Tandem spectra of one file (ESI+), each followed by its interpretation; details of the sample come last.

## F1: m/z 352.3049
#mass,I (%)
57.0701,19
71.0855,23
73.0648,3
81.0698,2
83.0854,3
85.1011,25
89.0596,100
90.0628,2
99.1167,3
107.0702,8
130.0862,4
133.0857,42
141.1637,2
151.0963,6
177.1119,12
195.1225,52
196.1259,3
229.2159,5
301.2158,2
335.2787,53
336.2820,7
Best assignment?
Ion C18H42NO5+, likely [M+NH4]+ of C18H38O5; structure open. Confidence 0.97. Retention 6.5 min.
Ranked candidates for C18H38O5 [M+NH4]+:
- 0.37 2-[2-[2-(2-decoxyethoxy)ethoxy]ethoxy]ethanol, CCCCCCCCCCOCCOCCOCCOCCO
- 0.05 2-[2-[2-[2-(8-methylnonoxy)ethoxy]ethoxy]ethoxy]ethanol, CC(C)CCCCCCCOCCOCCOCCOCCO
- 0.58 none of these
Peak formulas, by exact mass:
- 335.2787 = C18H39O5+ loss of NH3
- 195.1225 = C8H19O5+
- 151.0963 = C6H15O4+
- 107.0702 = C4H11O3+
- 85.1011 = C6H13+
- 71.0855 = C5H11+
- 57.0701 = C4H9+

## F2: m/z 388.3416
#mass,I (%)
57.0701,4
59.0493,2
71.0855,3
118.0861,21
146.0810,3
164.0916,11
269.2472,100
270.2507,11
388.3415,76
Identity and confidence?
Ion C22H46NO4+, likely [M]+ of C22H46NO4; structure open. Confidence 0.91. Retention 6.4 min.
Peak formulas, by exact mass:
- 388.3415 = C22H46NO4+ precursor
- 269.2472 = C17H33O2+
- 164.0916 = C6H14NO4+
- 118.0861 = C5H12NO2+
- 57.0701 = C4H9+

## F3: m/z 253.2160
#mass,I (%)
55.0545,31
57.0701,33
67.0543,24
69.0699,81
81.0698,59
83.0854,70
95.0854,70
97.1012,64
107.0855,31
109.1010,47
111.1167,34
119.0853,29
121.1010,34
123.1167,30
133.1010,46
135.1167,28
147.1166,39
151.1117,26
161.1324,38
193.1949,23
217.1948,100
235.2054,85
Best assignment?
Ion formula C16H29O2+; adduct and structure open. Class: Fatty Acyls. Confidence 1.00. Retention 6.4 min.
Peak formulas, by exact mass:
- 235.2054 = C16H27O+ loss of H2O
- 217.1948 = C16H25+ loss of 2 H2O
- 193.1949 = C14H25+ loss of C2H4O2
- 151.1117 = C10H15O+
- 135.1167 = C10H15+
- 133.1010 = C10H13+
- 123.1167 = C9H15+
- 121.1010 = C9H13+
- 119.0853 = C9H11+
- 111.1167 = C8H15+
- 109.1010 = C8H13+
- 107.0855 = C8H11+
- 97.1012 = C7H13+
- 95.0854 = C7H11+
- 83.0854 = C6H11+
- 81.0698 = C6H9+
- 69.0699 = C5H9+
- 67.0543 = C5H7+
- 57.0701 = C4H9+
- 55.0545 = C4H7+

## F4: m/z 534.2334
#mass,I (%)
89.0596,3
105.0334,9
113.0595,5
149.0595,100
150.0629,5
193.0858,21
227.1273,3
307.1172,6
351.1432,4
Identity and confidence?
Ion C27H36NO10+, likely [M+NH4]+ of C27H32O10; structure open. Confidence 0.93. Retention 6.4 min.
Ranked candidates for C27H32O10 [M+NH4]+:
- 0.17 O=C(CCCC(=O)OCCOCCOC(=O)c1ccccc1)OCCOCCOC(=O)c1ccccc1 (in silico)
- 0.03 CC(CC(=O)OCCOCCOC(=O)c1ccccc1)C(=O)OCCOCCOC(=O)c1ccccc1 (in silico)
- 0.80 none of these
Peak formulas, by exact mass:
- 307.1172 = C16H19O6+
- 193.0858 = C11H13O3+
- 149.0595 = C9H9O2+
- 113.0595 = C6H9O2+
- 105.0334 = C7H5O+

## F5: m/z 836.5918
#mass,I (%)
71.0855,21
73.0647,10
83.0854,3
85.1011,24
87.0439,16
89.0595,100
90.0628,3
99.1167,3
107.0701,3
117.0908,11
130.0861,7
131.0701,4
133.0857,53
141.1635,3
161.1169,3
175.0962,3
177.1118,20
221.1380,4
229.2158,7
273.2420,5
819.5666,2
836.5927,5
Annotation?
Ion C40H86NO16+, likely [M+NH4]+ of C40H82O16; structure open. Confidence 0.98. Retention 6.5 min.
Ranked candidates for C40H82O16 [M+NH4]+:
- 0.43 CCCCCCCCCCOCCOCCOCCOCCOCCOCCOCCOCCOCCOCCOCCOCCOCCOCCOCCO
- 0.57 none of these
Peak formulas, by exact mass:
- 836.5927 = C40H86NO16+ precursor
- 273.2420 = C16H33O3+
- 229.2158 = C14H29O2+
- 177.1118 = C8H17O4+
- 133.0857 = C6H13O3+
- 131.0701 = C6H11O3+
- 117.0908 = C6H13O2+
- 89.0595 = C4H9O2+
- 87.0439 = C4H7O2+
- 85.1011 = C6H13+
- 73.0647 = C4H9O+
- 71.0855 = C5H11+

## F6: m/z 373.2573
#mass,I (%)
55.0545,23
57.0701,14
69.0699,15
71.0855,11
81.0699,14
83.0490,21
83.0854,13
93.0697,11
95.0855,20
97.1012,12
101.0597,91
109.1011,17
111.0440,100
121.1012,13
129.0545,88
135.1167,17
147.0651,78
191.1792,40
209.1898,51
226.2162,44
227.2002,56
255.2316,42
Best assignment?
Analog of 3-hydroxytetradecanoyl glutamic acid (CCCCCCCCCCCC(O)CC(=O)NC(CCC(=O)O)C(=O)O); mass difference -0.9952, +CH -N. That gives C20H36O6 ([M+H]+). Treat the relationship as a lead only. Retention 6.3 min.
Peak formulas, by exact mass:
- 255.2316 = C16H31O2+
- 209.1898 = C14H25O+
- 191.1792 = C14H23+
- 147.0651 = C6H11O4+
- 135.1167 = C10H15+
- 129.0545 = C6H9O3+
- 121.1012 = C9H13+
- 109.1011 = C8H13+
- 101.0597 = C5H9O2+
- 97.1012 = C7H13+
- 95.0855 = C7H11+
- 93.0697 = C7H9+
- 83.0854 = C6H11+
- 83.0490 = C5H7O+
- 81.0699 = C6H9+
- 71.0855 = C5H11+
- 69.0699 = C5H9+
- 57.0701 = C4H9+
- 55.0545 = C4H7+

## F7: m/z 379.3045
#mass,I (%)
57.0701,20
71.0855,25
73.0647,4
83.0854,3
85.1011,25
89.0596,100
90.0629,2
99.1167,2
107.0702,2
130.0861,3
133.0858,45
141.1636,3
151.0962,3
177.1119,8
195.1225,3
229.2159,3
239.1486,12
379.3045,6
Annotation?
Ion formula C20H43O6+; adduct and structure open. Confidence 1.00. Retention 6.5 min.
Peak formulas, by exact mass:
- 379.3045 = C20H43O6+ precursor
- 239.1486 = C10H23O6+
- 177.1119 = C8H17O4+
- 133.0858 = C6H13O3+
- 89.0596 = C4H9O2+
- 85.1011 = C6H13+
- 73.0647 = C4H9O+
- 71.0855 = C5H11+
- 57.0701 = C4H9+

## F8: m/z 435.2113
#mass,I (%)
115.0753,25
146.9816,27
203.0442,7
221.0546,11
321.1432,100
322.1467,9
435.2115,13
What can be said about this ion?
Ion C18H37NaO8P+, likely [M+Na]+ of C18H37O8P; structure open. Confidence 0.98. Retention 6.4 min.
Ranked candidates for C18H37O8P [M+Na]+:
- 0.11 bis(2-butoxyethyl) 2-(4-oxobutoxy)ethyl phosphate, CCCCOCCOP(=O)(OCCOCCCC)OCCOCCCC=O
- 0.08 CCCCOCCOP(=O)(OCCOCCCC)OCCOC(=O)CCC (in silico)
- 0.03 CCCCOCCOP(=O)(OCCOCCCC)OCCOC(=O)C(C)C (in silico)
- 0.78 none of these
Peak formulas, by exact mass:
- 435.2115 = C18H37NaO8P+ precursor
- 321.1432 = C12H27NaO6P+
- 221.0546 = C6H15NaO5P+
- 203.0442 = C6H13NaO4P+
- 146.9816 = C2H5NaO4P+
- 115.0753 = C6H11O2+

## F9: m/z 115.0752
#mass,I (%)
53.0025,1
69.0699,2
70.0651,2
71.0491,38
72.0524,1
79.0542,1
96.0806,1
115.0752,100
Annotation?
Ion formula C6H11O2+; adduct and structure open. Confidence 1.00. Retention 6.4 min.
Peak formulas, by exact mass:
- 115.0752 = C6H11O2+ precursor
- 71.0491 = C4H7O+ loss of C2H4O
- 69.0699 = C5H9+ loss of CH2O2

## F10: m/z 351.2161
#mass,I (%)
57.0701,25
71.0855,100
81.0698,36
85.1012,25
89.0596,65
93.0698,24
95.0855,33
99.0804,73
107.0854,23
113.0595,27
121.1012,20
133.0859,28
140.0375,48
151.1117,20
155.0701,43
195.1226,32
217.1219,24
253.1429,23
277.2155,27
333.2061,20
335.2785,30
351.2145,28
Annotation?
Ion formula C20H31O5+; adduct and structure open. Confidence 0.99. Retention 6.4 min.
Peak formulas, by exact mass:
- 351.2145 = C20H31O5+ precursor
- 333.2061 = C20H29O4+ loss of H2O
- 277.2155 = C18H29O2+ loss of C2H2O3
- 253.1429 = C14H21O4+ loss of C6H10O
- 217.1219 = C14H17O2+
- 195.1226 = C8H19O5+
- 155.0701 = C8H11O3+
- 151.1117 = C10H15O+
- 121.1012 = C9H13+
- 113.0595 = C6H9O2+
- 107.0854 = C8H11+
- 99.0804 = C6H11O+
- 95.0855 = C7H11+
- 93.0698 = C7H9+
- 85.1012 = C6H13+
- 81.0698 = C6H9+
- 71.0855 = C5H11+
- 57.0701 = C4H9+

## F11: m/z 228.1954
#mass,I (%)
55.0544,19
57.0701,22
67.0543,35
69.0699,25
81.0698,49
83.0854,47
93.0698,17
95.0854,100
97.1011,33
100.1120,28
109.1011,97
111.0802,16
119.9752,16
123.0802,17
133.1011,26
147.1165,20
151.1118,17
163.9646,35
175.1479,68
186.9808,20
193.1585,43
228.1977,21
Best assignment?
Ion formula C13H26NO2+; adduct and structure open. Confidence 1.00. Retention 6.4 min.
Peak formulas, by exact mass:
- 228.1977 = C13H26NO2+ precursor
- 193.1585 = C13H21O+ loss of H2O + NH3
- 175.1479 = C13H19+ loss of 2 H2O + NH3
- 151.1118 = C10H15O+ loss of C3H11NO
- 147.1165 = C11H15+ loss of C2H11NO2
- 133.1011 = C10H13+ loss of C3H13NO2
- 123.0802 = C8H11O+
- 111.0802 = C7H11O+
- 109.1011 = C8H13+
- 100.1120 = C6H14N+
- 97.1011 = C7H13+
- 95.0854 = C7H11+
- 93.0698 = C7H9+
- 83.0854 = C6H11+
- 81.0698 = C6H9+
- 69.0699 = C5H9+
- 67.0543 = C5H7+
- 57.0701 = C4H9+
- 55.0544 = C4H7+

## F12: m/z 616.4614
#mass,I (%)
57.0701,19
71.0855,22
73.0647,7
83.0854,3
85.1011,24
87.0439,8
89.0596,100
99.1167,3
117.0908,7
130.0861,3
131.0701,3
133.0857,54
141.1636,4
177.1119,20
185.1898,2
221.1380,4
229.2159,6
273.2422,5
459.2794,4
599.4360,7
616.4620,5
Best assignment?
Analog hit: Polidocanol | CCCCCCCCCCCCOCCOCCOCCOCCOCCOCCOCCOCCOCCO | [M+NH4]+ | delta +15.9949 | +O. Likely C30H62O11, observed as [M+NH4]+. Likely change: an extra oxygen (hydroxylated or oxidized form). Treat the relationship as a lead only. Retention 6.5 min.
Peak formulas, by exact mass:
- 616.4620 = C30H66NO11+ precursor
- 599.4360 = C30H63O11+ loss of NH3
- 273.2422 = C16H33O3+
- 229.2159 = C14H29O2+
- 221.1380 = C10H21O5+
- 185.1898 = C12H25O+
- 177.1119 = C8H17O4+
- 133.0857 = C6H13O3+
- 131.0701 = C6H11O3+
- 117.0908 = C6H13O2+
- 99.1167 = C7H15+
- 89.0596 = C4H9O2+
- 87.0439 = C4H7O2+
- 85.1011 = C6H13+
- 83.0854 = C6H11+
- 73.0647 = C4H9O+
- 71.0855 = C5H11+
- 57.0701 = C4H9+

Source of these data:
Source given for the study: built environment
Mass spectrometer: Q Exactive
Sample: material: wood surface swab; surface location: Recycle Container Case; setting: teaching building; extract: 50% ethanol; method: C18 positive ESI Q Exactive Plus
Title: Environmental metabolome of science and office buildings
Tags: built environment
Accession: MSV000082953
